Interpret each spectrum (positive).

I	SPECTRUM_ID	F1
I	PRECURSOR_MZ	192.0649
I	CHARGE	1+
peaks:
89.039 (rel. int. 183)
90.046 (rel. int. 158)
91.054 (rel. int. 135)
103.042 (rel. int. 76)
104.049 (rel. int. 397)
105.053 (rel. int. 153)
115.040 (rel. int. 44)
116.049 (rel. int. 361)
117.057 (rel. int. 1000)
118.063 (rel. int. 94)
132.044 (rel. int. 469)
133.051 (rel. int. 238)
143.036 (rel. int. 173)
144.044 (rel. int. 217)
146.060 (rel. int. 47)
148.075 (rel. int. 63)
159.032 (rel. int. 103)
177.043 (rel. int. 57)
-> Ion formula C10H10NO3+; adduct and structure open. Observed at 3.5 min.
Peak formulas, by exact mass: 89.039 C7H5+ | 90.046 C7H6+• | 91.054 C7H7+ | 104.049 C7H6N+ loss of C3H4O3 | 115.040 C5H7O3+ loss of C5H3N | 116.049 C8H6N+ loss of C2H4O3 | 117.057 C8H7N+• | 132.044 C8H6NO+ loss of C2H4O2 | 133.051 C8H7NO+• | 143.036 C9H5NO+• | 144.044 C9H6NO+ loss of CH4O2 | 146.060 C9H8NO+ loss of CH2O2 | 148.075 C9H10NO+ loss of CO2 | 159.032 C9H5NO2+•

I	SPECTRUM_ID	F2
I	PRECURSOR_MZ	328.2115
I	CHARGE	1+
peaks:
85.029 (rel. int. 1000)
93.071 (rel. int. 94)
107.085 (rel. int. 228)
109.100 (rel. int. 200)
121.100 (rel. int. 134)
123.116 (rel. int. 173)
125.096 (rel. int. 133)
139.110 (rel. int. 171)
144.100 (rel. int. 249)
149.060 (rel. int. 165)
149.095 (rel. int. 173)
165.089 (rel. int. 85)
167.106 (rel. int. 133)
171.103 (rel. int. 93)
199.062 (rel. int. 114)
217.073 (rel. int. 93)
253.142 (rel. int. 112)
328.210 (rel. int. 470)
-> Ion formula C17H30NO5+; adduct and structure open. Likely class: Fatty Acyls. Observed at 3.0 min.
Peak formulas, by exact mass: 85.029 C4H5O2+ | 107.085 C8H11+ | 109.100 C8H13+ | 121.100 C9H13+ | 123.116 C9H15+ | 125.096 C8H13O+ | 139.110 C9H15O+ | 149.060 C9H9O2+ | 149.095 C10H13O+ | 167.106 C10H15O2+ | 253.142 C14H21O4+ loss of C3H9NO | 328.210 precursor

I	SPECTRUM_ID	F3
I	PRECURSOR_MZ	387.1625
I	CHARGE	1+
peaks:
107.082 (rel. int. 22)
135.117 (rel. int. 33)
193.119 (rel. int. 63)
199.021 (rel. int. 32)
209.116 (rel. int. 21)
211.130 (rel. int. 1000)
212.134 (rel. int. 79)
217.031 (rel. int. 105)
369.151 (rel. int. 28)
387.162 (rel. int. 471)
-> Likely formula C16H28O9 ([M+Na]+, ion C16H28NaO9+). Observed at 3.3 min.
Peak formulas, by exact mass: 193.119 C10H18NaO2+ | 211.130 C10H20NaO3+ | 217.031 C6H10NaO7+ | 387.162 precursor

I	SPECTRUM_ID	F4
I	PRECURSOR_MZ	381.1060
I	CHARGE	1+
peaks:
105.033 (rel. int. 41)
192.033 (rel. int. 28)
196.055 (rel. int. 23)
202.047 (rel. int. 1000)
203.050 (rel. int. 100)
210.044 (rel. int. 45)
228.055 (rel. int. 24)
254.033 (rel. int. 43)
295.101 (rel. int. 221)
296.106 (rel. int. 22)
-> Ion formula C18H18N2NaO6+; adduct and structure open. Likely class: Benzene and substituted derivatives. Observed at 1.4 min.
Peak formulas, by exact mass: 105.033 C7H5O+ | 202.047 C9H9NNaO3+

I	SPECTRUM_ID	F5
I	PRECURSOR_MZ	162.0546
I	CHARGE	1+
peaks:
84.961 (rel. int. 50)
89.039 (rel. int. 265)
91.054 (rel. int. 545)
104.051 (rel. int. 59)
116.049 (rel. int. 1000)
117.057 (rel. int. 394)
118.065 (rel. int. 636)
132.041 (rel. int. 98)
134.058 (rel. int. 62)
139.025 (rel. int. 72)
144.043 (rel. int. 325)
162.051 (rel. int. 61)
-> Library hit: Indole-3-carboxylic acid; C9H7NO2; [M+H]+; O=C(O)c1c[nH]c2ccccc12. Compound class: Organoheterocyclic compounds / Indoles and derivatives. Observed at 2.7 min.
Peak formulas, by exact mass: 89.039 C7H5+ loss of C2H3NO2 | 91.054 C7H7+ loss of C2HNO2 | 116.049 C8H6N+ loss of CH2O2 | 117.057 C8H7N+• | 118.065 C8H8N+ loss of CO2 | 144.043 C9H6NO+ loss of H2O

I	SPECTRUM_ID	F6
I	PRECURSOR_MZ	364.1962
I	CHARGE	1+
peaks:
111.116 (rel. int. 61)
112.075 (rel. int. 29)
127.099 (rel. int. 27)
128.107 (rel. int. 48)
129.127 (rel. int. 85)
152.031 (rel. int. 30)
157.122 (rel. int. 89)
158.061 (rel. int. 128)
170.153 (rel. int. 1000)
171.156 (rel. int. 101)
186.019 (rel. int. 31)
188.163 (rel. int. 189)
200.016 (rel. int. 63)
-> Likely formula C16H29NO8 ([M+H]+, ion C16H30NO8+). Observed at 2.6 min.
Peak formulas, by exact mass: 111.116 C8H15+ | 128.107 C7H14NO+ | 129.127 C8H17O+ | 157.122 C9H17O2+ | 170.153 C10H20NO+ | 188.163 C10H22NO2+

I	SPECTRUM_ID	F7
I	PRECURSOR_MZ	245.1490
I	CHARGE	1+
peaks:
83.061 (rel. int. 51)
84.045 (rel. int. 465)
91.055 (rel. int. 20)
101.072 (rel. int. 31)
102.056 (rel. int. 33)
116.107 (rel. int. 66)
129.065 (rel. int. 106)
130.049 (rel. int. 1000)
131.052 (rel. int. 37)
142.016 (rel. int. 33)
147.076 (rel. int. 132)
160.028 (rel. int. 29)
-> [M+H]+ of C11H20N2O4; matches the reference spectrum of CCCCCC(=O)NC(CCC(N)=O)C(=O)O. Observed at 2.6 min.
Peak formulas, by exact mass: 83.061 C4H7N2+ | 84.045 C4H6NO+ | 102.056 C4H8NO2+ | 116.107 C6H14NO+ (*NC(=O)CCCCC) | 129.065 C5H9N2O2+ | 130.049 C5H8NO3+ (*C(CCC(N)=O)C(=O)O) | 147.076 C5H11N2O3+ (*NC(CCC(N)=O)C(=O)O)

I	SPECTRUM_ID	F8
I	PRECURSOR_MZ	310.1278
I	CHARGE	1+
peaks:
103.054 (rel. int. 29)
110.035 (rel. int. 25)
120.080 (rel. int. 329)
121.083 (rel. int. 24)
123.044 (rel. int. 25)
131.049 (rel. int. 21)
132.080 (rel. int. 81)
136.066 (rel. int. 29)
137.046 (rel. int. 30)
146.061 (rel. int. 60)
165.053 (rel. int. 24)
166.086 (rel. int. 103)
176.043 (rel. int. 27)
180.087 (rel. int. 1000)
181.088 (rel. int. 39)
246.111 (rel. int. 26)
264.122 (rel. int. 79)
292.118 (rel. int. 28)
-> Best ion formula, uncertain: C15H20NO6+. This ion alone may not settle the call. Observed at 0.5 min.
Peak formulas, by exact mass: 120.080 C8H10N+ | 132.080 C9H10N+ | 166.086 C9H12NO2+ | 180.087 C6H14NO5+ | 264.122 C14H18NO4+ loss of CH2O2

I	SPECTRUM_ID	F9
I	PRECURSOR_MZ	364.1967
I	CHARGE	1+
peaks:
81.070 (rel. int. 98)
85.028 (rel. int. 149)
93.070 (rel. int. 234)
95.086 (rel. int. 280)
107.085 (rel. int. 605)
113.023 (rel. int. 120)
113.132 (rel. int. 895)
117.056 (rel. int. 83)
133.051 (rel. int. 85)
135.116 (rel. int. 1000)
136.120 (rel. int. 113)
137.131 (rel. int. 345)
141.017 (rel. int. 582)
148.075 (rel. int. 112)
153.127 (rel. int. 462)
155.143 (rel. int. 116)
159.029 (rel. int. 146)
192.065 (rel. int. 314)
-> Ion formula C16H30NO8+; adduct and structure open. Observed at 3.5 min.
Peak formulas, by exact mass: 81.070 C6H9+ | 85.028 C4H5O2+ | 93.070 C7H9+ | 95.086 C7H11+ | 107.085 C8H11+ | 113.023 C5H5O3+ | 113.132 C8H17+ | 135.116 C10H15+ | 137.131 C10H17+ | 141.017 C6H5O4+ | 153.127 C10H17O+ | 155.143 C10H19O+ | 159.029 C6H7O5+ | 192.065 C10H10NO3+

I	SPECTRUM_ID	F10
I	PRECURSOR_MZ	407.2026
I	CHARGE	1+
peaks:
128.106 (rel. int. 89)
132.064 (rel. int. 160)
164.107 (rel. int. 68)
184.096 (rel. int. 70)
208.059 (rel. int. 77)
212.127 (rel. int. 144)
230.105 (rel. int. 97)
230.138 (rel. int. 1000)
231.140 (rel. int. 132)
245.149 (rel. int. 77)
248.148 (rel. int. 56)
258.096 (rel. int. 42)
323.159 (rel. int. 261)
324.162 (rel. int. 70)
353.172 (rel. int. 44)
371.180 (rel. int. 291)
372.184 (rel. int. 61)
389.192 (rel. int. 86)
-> Likely formula C17H30N2O9 ([M+H]+, ion C17H31N2O9+). Likely class: Carboxylic acids and derivatives. Observed at 0.6 min.
Peak formulas, by exact mass: 128.106 C7H14NO+ | 132.064 C5H10NO3+ | 164.107 C10H14NO+ | 184.096 C9H14NO3+ | 208.059 C10H10NO4+ | 212.127 C11H18NO3+ | 230.138 C11H20NO4+ | 245.149 C11H21N2O4+ | 248.148 C11H22NO5+ | 258.096 C11H16NO6+ | 323.159 C16H23N2O5+ loss of CH8O4 | 353.172 C17H25N2O6+ loss of 3 H2O | 371.180 C17H27N2O7+ loss of 2 H2O | 389.192 C17H29N2O8+ loss of H2O

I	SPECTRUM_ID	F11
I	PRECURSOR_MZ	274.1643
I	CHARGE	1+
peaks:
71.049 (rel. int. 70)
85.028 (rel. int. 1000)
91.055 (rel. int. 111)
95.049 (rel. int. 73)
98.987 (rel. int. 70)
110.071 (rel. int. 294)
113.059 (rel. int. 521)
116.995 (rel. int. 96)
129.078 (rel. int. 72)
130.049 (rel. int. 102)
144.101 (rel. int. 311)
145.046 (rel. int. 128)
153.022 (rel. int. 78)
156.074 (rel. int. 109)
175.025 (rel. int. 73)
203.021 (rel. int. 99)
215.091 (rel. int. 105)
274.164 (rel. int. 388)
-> Level 3: CAR 6:1;O | C13H23NO5 | [M+H]+. Observed at 0.7 min.
Peak formulas, by exact mass: 71.049 C4H7O+ | 85.028 C4H5O2+ | 91.055 C7H7+ | 95.049 C6H7O+ | 113.059 C6H9O2+ | 130.049 C5H8NO3+ | 144.101 C7H14NO2+ | 215.091 C10H15O5+ loss of C3H9N | 274.164 precursor

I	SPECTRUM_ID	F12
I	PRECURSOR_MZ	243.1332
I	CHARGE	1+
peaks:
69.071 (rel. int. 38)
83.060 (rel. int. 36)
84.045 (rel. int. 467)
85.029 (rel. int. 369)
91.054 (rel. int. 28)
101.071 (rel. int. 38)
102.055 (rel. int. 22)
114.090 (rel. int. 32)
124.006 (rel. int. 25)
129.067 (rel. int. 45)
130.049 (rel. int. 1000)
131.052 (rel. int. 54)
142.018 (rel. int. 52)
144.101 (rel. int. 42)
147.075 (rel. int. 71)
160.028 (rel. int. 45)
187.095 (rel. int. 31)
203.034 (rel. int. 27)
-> Likely formula C11H18N2O4 ([M+H]+, ion C11H19N2O4+). Likely class: Carboxylic acids and derivatives. Observed at 1.9 min.
Structure candidates for C11H18N2O4 [M+H]+, most likely first: 5-amino-2-(hex-2-enoylamino)-5-oxopentanoic acid, CCCC=CC(=O)NC(CCC(N)=O)C(=O)O (in silico): 19% | other: 81%
Peak formulas, by exact mass: 84.045 C4H6NO+ | 85.029 C4H5O2+ | 129.067 C5H9N2O2+ | 130.049 C5H8NO3+ | 144.101 C7H14NO2+ loss of C4H5NO2 | 147.075 C5H11N2O3+ loss of C6H8O

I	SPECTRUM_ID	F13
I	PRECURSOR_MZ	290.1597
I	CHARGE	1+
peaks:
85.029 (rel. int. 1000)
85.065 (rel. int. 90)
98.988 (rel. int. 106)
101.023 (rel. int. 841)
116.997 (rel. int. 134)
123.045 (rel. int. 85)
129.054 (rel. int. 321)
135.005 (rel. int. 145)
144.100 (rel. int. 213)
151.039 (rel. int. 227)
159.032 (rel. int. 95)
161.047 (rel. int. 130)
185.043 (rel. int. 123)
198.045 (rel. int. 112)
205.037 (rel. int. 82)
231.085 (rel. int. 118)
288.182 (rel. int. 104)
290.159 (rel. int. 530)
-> Ion formula C13H24NO6+; adduct and structure open. Observed at 1.1 min.
Peak formulas, by exact mass: 85.029 C4H5O2+ | 85.065 C5H9O+ | 101.023 C4H5O3+ | 123.045 C7H7O2+ | 129.054 C6H9O3+ | 151.039 C8H7O3+ | 231.085 C10H15O6+ loss of C3H9N | 290.159 precursor

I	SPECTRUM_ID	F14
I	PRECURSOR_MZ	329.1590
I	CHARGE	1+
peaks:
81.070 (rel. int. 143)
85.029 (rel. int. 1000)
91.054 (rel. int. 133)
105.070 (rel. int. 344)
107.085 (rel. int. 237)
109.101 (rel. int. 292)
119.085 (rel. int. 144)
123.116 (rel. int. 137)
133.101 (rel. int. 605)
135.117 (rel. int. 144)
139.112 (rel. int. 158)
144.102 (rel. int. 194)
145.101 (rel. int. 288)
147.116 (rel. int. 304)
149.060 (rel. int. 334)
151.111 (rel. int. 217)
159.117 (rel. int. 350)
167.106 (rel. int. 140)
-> Ion formula C16H25O7+; adduct and structure open. Observed at 3.3 min.
Peak formulas, by exact mass: 81.070 C6H9+ | 85.029 C4H5O2+ | 91.054 C7H7+ | 105.070 C8H9+ | 107.085 C8H11+ | 109.101 C8H13+ | 119.085 C9H11+ | 123.116 C9H15+ | 133.101 C10H13+ | 135.117 C10H15+ | 139.112 C9H15O+ | 145.101 C11H13+ | 147.116 C11H15+ | 149.060 C9H9O2+ | 151.111 C10H15O+ | 159.117 C12H15+ | 167.106 C10H15O2+

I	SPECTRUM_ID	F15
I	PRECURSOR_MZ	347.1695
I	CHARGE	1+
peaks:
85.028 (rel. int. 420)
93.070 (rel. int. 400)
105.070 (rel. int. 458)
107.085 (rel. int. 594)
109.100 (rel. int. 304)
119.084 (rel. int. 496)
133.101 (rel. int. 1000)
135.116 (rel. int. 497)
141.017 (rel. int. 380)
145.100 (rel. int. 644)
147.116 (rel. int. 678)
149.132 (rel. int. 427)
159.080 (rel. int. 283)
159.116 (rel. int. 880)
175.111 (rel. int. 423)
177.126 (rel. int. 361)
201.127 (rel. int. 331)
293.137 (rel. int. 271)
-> Ion formula C16H27O8+; adduct and structure open. Observed at 3.3 min.
Peak formulas, by exact mass: 85.028 C4H5O2+ | 93.070 C7H9+ | 105.070 C8H9+ | 107.085 C8H11+ | 109.100 C8H13+ | 119.084 C9H11+ | 133.101 C10H13+ | 135.116 C10H15+ | 141.017 C6H5O4+ | 145.100 C11H13+ | 147.116 C11H15+ | 149.132 C11H17+ | 159.080 C11H11O+ | 159.116 C12H15+ | 175.111 C12H15O+ | 177.126 C12H17O+ | 201.127 C14H17O+ | 293.137 C16H21O5+ loss of 3 H2O

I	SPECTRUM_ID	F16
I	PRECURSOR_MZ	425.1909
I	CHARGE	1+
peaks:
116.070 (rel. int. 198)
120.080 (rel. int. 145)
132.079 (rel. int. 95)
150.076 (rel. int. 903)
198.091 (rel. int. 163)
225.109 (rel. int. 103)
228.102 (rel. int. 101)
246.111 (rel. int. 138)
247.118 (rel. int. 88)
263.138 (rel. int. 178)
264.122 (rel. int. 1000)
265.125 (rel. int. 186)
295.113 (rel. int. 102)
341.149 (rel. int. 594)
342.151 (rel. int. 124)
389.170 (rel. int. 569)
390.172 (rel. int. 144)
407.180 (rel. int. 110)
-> Likely formula C20H28N2O8 ([M+H]+, ion C20H29N2O8+). Likely class: Carboxylic acids and derivatives. Observed at 2.7 min.
Structure candidates for C20H28N2O8 [M+H]+, most likely first: O=C(CNC(Cc1ccccc1)C(=O)N1CCCC1C(=O)O)C(O)C(O)C(O)CO (in silico): 19% | O=C(O)C1CCCN1C(=O)C(Cc1ccccc1)NCC1(O)OC(CO)C(O)C1O (in silico): 4% | other: 77%
Peak formulas, by exact mass: 116.070 C5H10NO2+ | 120.080 C8H10N+ | 150.076 C5H12NO4+ | 198.091 C13H12NO+ | 225.109 C7H17N2O6+ | 228.102 C14H14NO2+ | 246.111 C14H16NO3+ | 247.118 C11H19O6+ | 263.138 C14H19N2O3+ | 264.122 C14H18NO4+ | 295.113 C10H19N2O8+ | 341.149 C19H21N2O4+ loss of CH8O4 | 389.170 C20H25N2O6+ loss of 2 H2O | 407.180 C20H27N2O7+ loss of H2O

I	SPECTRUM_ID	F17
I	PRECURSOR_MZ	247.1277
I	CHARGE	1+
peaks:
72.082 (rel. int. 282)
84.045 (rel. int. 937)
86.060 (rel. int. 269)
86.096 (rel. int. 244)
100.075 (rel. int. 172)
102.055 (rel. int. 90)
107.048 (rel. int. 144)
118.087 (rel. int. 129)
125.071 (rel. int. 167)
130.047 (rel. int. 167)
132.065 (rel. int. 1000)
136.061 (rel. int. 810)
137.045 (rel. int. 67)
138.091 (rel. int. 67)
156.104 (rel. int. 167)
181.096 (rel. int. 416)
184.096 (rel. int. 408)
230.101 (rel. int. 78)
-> Likely formula C10H18N2O5 ([M+H]+, ion C10H19N2O5+). Likely class: Carboxylic acids and derivatives. Observed at 0.5 min.
Structure candidates for C10H18N2O5 [M+H]+, most likely first: gamma-glutamylvaline, CC(C)C(NC(=O)CCC(N)C(=O)O)C(=O)O: 23% | 2-amino-5-[[(1S)-1-carboxybutyl]amino]-5-oxopentanoic acid, CCCC(NC(=O)CCC(N)C(=O)O)C(=O)O: 4% | other: 73%
Peak formulas, by exact mass: 84.045 C4H6NO+ | 86.060 C4H8NO+ | 86.096 C5H12N+ | 100.075 C5H10NO+ | 102.055 C4H8NO2+ | 107.048 C7H7O+ | 118.087 C5H12NO2+ | 125.071 C6H9N2O+ | 132.065 C5H10NO3+ | 136.061 C4H10NO4+ | 137.045 C4H9O5+ | 138.091 C8H12NO+ | 181.096 C9H13N2O2+ loss of CH6O3 | 184.096 C9H14NO3+ loss of CH5NO2 | 230.101 C10H16NO5+ loss of NH3

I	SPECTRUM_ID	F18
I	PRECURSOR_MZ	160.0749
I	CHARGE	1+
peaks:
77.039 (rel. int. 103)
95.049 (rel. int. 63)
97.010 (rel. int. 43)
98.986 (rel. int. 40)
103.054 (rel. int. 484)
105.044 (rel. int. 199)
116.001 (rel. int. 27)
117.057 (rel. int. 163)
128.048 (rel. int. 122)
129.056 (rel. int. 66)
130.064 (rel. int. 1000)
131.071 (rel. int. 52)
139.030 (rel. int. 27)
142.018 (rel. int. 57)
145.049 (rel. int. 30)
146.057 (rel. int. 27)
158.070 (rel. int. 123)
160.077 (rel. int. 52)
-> Ion formula C10H10NO+; adduct and structure open. Likely class: Indoles and derivatives. Observed at 2.0 min.
Peak formulas, by exact mass: 77.039 C6H5+ loss of C4H5NO | 95.049 C6H7O+ loss of C4H3N | 103.054 C8H7+ loss of C2H3NO | 117.057 C8H7N+• | 128.048 C9H6N+ loss of CH4O | 130.064 C9H8N+ loss of CH2O

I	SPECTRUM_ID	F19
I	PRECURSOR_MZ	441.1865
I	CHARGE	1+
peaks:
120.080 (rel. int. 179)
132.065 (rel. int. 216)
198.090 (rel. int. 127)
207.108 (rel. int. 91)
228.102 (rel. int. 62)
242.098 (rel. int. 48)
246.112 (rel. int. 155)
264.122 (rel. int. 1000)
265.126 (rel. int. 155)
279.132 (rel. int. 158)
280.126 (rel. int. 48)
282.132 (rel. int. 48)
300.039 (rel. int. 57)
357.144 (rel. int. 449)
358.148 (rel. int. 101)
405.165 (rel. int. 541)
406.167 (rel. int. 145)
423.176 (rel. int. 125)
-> Likely formula C20H28N2O9 ([M+H]+, ion C20H29N2O9+). Likely class: Carboxylic acids and derivatives. Observed at 0.6 min.
Structure candidates for C20H28N2O9 [M+H]+, most likely first: O=C(CNC(Cc1ccccc1)C(=O)N1CC(O)CC1C(=O)O)C(O)C(O)C(O)CO (in silico): 19% | other: 81%
Peak formulas, by exact mass: 120.080 C8H10N+ | 132.065 C5H10NO3+ | 198.090 C13H12NO+ | 228.102 C14H14NO2+ | 246.112 C14H16NO3+ | 264.122 C14H18NO4+ | 279.132 C14H19N2O4+ | 282.132 C14H20NO5+ | 357.144 C19H21N2O5+ loss of CH8O4 | 405.165 C20H25N2O7+ loss of 2 H2O | 423.176 C20H27N2O8+ loss of H2O

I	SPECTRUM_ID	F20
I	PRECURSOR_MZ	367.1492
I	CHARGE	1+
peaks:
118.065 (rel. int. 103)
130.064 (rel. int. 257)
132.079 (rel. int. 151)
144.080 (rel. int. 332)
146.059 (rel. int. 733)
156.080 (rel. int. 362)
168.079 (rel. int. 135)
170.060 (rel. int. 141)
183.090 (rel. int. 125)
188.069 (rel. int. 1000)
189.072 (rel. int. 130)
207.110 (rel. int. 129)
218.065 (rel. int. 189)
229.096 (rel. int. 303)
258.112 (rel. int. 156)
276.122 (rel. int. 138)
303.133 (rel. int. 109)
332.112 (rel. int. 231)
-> C17H22N2O7, [M+H]+: 1-beta-D-Glucopyranosyl-L-tryptophan or an isomer (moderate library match). NC(Cc1cn(C2OC(CO)C(O)C(O)C2O)c2ccccc12)C(=O)O. Observed at 0.7 min.
Peak formulas, by exact mass: 118.065 C8H8N+ | 130.064 C9H8N+ | 132.079 C9H10N+ | 144.080 C10H10N+ | 146.059 C9H8NO+ | 156.080 C11H10N+ | 168.079 C9H12O3+• | 170.060 C11H8NO+ | 183.090 C12H11N2+ | 188.069 C11H10NO2+ | 218.065 C8H12NO6+ | 229.096 C13H13N2O2+ | 258.112 C15H16NO3+ | 276.122 C15H18NO4+ loss of C2H5NO3 | 303.133 C16H19N2O4+ loss of CH2O2 + H2O | 332.112 C17H18NO6+ loss of H2O + NH3

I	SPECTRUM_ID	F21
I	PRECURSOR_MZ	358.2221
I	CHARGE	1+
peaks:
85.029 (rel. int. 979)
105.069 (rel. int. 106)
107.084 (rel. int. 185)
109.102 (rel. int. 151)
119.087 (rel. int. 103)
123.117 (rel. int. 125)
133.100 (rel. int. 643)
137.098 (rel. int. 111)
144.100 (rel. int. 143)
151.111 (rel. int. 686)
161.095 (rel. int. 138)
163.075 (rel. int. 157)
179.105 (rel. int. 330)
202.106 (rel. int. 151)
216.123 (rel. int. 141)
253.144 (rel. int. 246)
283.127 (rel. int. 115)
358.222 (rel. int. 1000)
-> Level 3: CAR 11:2;O2 | C18H31NO6 | [M+H]+. Observed at 3.5 min.
Peak formulas, by exact mass: 85.029 C4H5O2+ | 105.069 C8H9+ | 107.084 C8H11+ | 109.102 C8H13+ | 123.117 C9H15+ | 133.100 C10H13+ | 151.111 C10H15O+ | 161.095 C11H13O+ | 163.075 C10H11O2+ | 179.105 C11H15O2+ | 202.106 C9H16NO4+ | 216.123 C10H18NO4+ | 253.144 C14H21O4+ | 358.222 precursor

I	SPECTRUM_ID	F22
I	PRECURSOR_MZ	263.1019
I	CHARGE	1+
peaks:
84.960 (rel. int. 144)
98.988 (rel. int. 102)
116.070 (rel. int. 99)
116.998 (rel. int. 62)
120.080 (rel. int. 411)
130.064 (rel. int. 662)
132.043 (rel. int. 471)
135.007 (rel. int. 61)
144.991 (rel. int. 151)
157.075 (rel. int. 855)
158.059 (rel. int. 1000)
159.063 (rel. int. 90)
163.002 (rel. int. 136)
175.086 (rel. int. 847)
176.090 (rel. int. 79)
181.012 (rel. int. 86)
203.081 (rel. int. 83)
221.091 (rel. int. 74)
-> Likely formula C13H14N2O4 ([M+H]+, ion C13H15N2O4+). Observed at 2.3 min.
Structure candidates for C13H14N2O4 [M+H]+, most likely first: 2-acetamido-3-(2-oxo-1,3-dihydroindol-3-yl)propanoic acid, CC(=O)NC(CC1C(=O)Nc2ccccc21)C(=O)O: 30% | CC(=O)N1C(C(=O)O)CC2(O)c3ccccc3NC12: 15% | other: 55%
Peak formulas, by exact mass: 116.070 C5H10NO2+ | 120.080 C8H10N+ | 130.064 C9H8N+ | 132.043 C8H6NO+ | 157.075 C10H9N2+ | 158.059 C10H8NO+ | 175.086 C10H11N2O+ loss of C3H4O3 | 203.081 C11H11N2O2+ loss of C2H4O2 | 221.091 C11H13N2O3+ loss of C2H2O

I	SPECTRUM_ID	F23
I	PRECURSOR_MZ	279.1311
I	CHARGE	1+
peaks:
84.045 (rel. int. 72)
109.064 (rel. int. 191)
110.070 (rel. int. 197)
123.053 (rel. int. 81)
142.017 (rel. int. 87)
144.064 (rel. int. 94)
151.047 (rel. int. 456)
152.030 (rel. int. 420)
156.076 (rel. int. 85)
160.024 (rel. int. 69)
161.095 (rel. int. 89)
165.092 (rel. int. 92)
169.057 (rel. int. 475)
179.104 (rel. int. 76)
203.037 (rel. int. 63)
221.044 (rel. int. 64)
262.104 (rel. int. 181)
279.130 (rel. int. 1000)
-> Likely formula C12H20N2O4 ([M+Na]+, ion C12H20N2NaO4+). Likely class: Carboxylic acids and derivatives. Observed at 2.9 min.
Structure candidates for C12H20N2O4 [M+Na]+, most likely first: C=CCCCCC(=O)NC(CCC(N)=O)C(=O)O (in silico): 11% | N(2)-[(2E)-3-methylhex-2-enoyl]-glutamine, CCCC(C)=CC(=O)NC(CCC(N)=O)C(=O)O: 10% | other: 79%
Peak formulas, by exact mass: 84.045 C4H6NO+ | 109.064 C7H9O+ | 123.053 C4H8N2NaO+ | 144.064 C4H11NNaO3+ | 151.047 C5H8N2NaO2+ | 152.030 C5H7NNaO3+ | 161.095 C11H13O+ | 165.092 C10H13O2+ | 169.057 C5H10N2NaO3+ | 179.104 C9H16NaO2+ | 262.104 C12H17NNaO4+ loss of NH3 | 279.130 precursor

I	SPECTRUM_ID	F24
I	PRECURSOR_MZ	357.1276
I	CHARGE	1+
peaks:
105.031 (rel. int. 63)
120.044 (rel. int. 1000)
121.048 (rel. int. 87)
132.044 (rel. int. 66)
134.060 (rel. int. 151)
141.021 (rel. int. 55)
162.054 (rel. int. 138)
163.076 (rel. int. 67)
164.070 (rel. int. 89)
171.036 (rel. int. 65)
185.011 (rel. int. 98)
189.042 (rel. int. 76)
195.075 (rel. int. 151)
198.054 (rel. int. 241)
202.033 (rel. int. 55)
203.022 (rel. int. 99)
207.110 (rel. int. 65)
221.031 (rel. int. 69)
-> Likely formula C15H20N2O8 ([M+H]+, ion C15H21N2O8+). Likely class: Carboxylic acids and derivatives. Observed at 0.8 min.
Peak formulas, by exact mass: 120.044 C7H6NO+ | 132.044 C8H6NO+ | 134.060 C8H8NO+ | 162.054 C9H8NO2+ | 163.076 C10H11O2+ | 164.070 C9H10NO2+ | 195.075 C9H11N2O3+ | 198.054 C12H8NO2+ | 202.033 C7H8NO6+

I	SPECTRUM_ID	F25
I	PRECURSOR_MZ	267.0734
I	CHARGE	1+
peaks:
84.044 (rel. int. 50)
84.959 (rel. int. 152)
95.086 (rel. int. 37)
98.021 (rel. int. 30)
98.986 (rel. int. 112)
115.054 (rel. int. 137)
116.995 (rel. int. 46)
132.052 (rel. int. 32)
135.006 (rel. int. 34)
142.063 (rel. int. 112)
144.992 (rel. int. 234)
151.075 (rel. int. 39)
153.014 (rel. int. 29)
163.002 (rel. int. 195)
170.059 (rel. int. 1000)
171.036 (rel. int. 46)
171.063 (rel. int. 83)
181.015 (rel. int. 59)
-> Likely formula C13H12N2O3 ([M+Na]+, ion C13H12N2NaO3+). Observed at 3.4 min.
Structure candidates for C13H12N2O3 [M+Na]+, most likely first: Indolyl-3-acryloylglycine, O=C(O)CNC(=O)C=Cc1c[nH]c2ccccc12: 49% | 2-[3-(1H-indol-2-yl)prop-2-enoylamino]acetic acid, O=C(O)CNC(=O)C=Cc1cc2ccccc2[nH]1: 18% | other: 33%
Peak formulas, by exact mass: 84.044 C4H6NO+ | 115.054 C9H7+ | 142.063 C8H9NNa+ | 170.059 C11H8NO+ loss of C2H4NNaO2

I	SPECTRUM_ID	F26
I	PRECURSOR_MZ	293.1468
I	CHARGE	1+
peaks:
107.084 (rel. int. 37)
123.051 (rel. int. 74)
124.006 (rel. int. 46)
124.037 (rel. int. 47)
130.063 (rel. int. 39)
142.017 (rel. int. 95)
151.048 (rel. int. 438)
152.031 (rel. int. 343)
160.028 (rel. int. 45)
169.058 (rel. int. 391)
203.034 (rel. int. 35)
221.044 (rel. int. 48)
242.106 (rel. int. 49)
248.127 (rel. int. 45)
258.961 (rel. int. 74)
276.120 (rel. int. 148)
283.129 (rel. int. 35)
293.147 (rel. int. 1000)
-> Likely formula C13H22N2O4 ([M+Na]+, ion C13H22N2NaO4+). Observed at 3.5 min.
Peak formulas, by exact mass: 124.037 C4H7NNaO2+ | 130.063 C7H9NNa+ | 151.048 C5H8N2NaO2+ | 152.031 C5H7NNaO3+ | 169.058 C5H10N2NaO3+ | 276.120 C13H19NNaO4+ loss of NH3 | 293.147 precursor

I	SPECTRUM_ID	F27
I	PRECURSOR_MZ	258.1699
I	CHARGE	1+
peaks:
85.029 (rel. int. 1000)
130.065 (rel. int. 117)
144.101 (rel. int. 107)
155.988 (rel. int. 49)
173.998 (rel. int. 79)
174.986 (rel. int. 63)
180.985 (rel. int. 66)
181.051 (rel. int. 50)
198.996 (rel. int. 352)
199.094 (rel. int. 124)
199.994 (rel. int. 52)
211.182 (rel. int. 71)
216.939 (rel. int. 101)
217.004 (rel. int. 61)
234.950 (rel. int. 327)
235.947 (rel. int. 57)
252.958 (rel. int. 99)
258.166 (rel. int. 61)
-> CAR 6:1, C13H23NO4, [M+H]+; acylcarnitine by its class-specific fragments. Observed at 2.5 min.
Peak formulas, by exact mass: 85.029 C4H5O2+ | 130.065 C9H8N+ | 144.101 C7H14NO2+

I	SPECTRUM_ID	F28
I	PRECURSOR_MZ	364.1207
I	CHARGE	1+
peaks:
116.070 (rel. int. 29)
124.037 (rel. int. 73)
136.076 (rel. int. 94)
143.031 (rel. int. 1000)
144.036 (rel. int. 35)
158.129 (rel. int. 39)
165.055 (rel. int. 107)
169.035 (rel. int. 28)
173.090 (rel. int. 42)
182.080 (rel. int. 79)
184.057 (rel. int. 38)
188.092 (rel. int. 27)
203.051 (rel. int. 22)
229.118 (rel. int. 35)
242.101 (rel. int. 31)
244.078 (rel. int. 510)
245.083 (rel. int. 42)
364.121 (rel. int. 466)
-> Likely formula C12H23NO10 ([M+Na]+, ion C12H23NNaO10+). Observed at 0.4 min.
Peak formulas, by exact mass: 124.037 C4H7NNaO2+ | 136.076 C8H10NO+ | 143.031 C4H8NaO4+ | 165.055 C9H9O3+ | 244.078 C8H15NNaO6+ | 364.121 precursor

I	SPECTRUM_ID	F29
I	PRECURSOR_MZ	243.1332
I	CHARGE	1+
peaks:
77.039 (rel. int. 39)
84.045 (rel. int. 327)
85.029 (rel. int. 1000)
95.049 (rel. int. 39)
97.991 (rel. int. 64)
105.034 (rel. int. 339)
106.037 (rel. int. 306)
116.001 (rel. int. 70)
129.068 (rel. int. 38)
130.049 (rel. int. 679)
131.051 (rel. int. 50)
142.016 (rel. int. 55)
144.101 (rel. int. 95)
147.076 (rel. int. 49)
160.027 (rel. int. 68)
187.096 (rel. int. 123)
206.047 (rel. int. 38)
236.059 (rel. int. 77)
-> Likely formula C11H18N2O4 ([M+H]+, ion C11H19N2O4+). Likely class: Carboxylic acids and derivatives. Observed at 1.6 min.
Peak formulas, by exact mass: 84.045 C4H6NO+ | 85.029 C4H5O2+ | 105.034 C7H5O+ | 130.049 C5H8NO3+ | 144.101 C7H14NO2+ loss of C4H5NO2 | 147.076 C5H11N2O3+ loss of C6H8O | 187.096 C9H15O4+ loss of C2H4N2

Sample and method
Organism or sample type: Homo sapiens
Mass spectrometer: impact
Clinical group: type 1 diabetes
Method: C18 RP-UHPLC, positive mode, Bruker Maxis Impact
Material: Urine
Title: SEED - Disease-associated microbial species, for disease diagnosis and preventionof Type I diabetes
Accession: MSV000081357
